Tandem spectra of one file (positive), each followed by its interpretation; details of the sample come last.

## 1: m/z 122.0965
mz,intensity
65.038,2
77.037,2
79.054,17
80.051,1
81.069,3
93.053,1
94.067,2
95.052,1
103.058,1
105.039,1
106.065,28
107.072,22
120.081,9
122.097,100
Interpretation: Ion C8H12N+, likely [M+H]+ of C8H11N; structure open. Elutes at 789 s.
Possible structures for C8H11N [M+H]+ (probability): 2,4,6-Trimethylpyridine, Cc1cc(C)nc(C)c1 (0.21); 3,5-Xylidine, Cc1cc(C)cc(N)c1 (0.04); 2,3-Xylidine, Cc1cccc(N)c1C (0.03); 2,4-Dimethylaniline, Cc1ccc(N)c(C)c1 (0.03); other (0.69)
Fragment ions: 65.038: C5H5+ (loss of C3H7N); 79.054: C6H7+ (loss of C2H5N); 81.069: C6H9+ (loss of C2H3N); 106.065: C7H8N+ (loss of CH4); 107.072: C7H9N+•; 122.097: precursor

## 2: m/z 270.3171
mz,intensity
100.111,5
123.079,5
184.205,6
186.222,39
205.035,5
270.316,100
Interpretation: Ion formula C18H40N+; adduct and structure open. Likely class: Organonitrogen compounds. Elutes at 399 s.
Fragment ions: 184.205: C12H26N+ (loss of C6H14); 186.222: C12H28N+ (loss of C6H12); 270.316: precursor

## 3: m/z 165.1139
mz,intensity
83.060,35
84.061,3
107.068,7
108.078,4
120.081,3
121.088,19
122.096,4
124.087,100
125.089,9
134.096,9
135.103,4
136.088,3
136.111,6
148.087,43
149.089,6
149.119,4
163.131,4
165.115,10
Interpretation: Ion formula C8H13N4+; adduct and structure open. Elutes at 788 s.
Fragment ions: 83.060: C4H7N2+ (loss of C4H6N2); 124.087: C6H10N3+ (loss of C2H3N); 148.087: C8H10N3+ (loss of NH3); 165.115: precursor

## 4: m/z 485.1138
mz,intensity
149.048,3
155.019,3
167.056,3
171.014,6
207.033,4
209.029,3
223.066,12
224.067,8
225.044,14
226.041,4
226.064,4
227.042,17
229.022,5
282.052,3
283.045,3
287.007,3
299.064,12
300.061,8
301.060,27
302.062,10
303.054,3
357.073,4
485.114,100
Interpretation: Ion formula C23H21F3N2NaO3S+; adduct and structure open. This ion alone may not settle the call. Elutes at 496 s.
Fragment ions: 149.048: C6H7FN2Na+; 171.014: C5H3F3N2Na+; 209.029: C8H5F3N2Na+; 283.045: C14H7F3N2Na+; 485.114: precursor

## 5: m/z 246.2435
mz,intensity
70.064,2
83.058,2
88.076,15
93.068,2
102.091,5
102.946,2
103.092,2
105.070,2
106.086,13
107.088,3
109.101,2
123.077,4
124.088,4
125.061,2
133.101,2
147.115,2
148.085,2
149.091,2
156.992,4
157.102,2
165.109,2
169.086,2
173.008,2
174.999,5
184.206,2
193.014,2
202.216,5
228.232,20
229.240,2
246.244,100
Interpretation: Ion formula C14H32NO2+; adduct and structure open. Elutes at 22 s.
Fragment ions: 109.101: C8H13+ (loss of C6H19NO2); 184.206: C12H26N+ (loss of C2H6O2); 202.216: C12H28NO+ (loss of C2H4O); 228.232: C14H30NO+ (loss of H2O); 246.244: precursor

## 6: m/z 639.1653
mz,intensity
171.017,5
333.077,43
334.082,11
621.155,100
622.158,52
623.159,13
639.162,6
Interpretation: Precursor ion composition C25H30F3N2O14+; no structure assigned. Elutes at 468 s.
Fragment ions: 171.017: C7H2F3N2+; 621.155: C25H28F3N2O13+ (loss of H2O); 622.158: C25H29F3N2O13+•; 639.162: precursor

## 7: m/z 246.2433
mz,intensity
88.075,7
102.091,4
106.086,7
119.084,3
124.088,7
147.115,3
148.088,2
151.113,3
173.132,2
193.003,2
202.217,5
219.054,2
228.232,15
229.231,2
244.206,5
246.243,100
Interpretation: Ion formula C14H32NO2+; adduct and structure open. Elutes at 306 s.
Possible structures (probability): 2-[decyl(2-hydroxyethyl)amino]ethanol, CCCCCCCCCCN(CCO)CCO as [M+H]+ (0.45); Myristic acid, CCCCCCCCCCCCCC(=O)O as [M+NH4]+ (0.07); other (0.48)
Fragment ions: 88.075: C4H10NO+ (loss of C10H22O); 102.091: C5H12NO+ (loss of C9H20O); 106.086: C4H12NO2+ (loss of C10H20); 202.217: C12H28NO+ (loss of C2H4O); 228.232: C14H30NO+ (loss of H2O); 246.243: precursor

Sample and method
Instrument: maXis
Study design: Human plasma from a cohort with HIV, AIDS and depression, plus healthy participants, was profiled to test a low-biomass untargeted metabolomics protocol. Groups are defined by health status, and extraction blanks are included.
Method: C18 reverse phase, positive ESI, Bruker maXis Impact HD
Run type: blank
Project: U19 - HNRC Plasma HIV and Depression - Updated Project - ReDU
